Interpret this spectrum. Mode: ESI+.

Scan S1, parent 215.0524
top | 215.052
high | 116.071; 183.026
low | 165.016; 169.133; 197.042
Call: Likely formula C7H12O6 ([M+Na]+, ion C7H12NaO6+). Observed at 49 s.
Peaks: 183.026: C6H8NaO5+; 197.042: C7H10NaO5+; 215.052: C7H12NaO6+ (precursor)

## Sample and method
Species: Stachytarpheta cayennensis
Instrument: Q Exactive
Sample: extract: methanol-water (4:1); material: plant; method: C18 reverse phase, positive mode, Q Exactive; latitude and longitude as deposited: 21.62 N, 158.02 W
Study: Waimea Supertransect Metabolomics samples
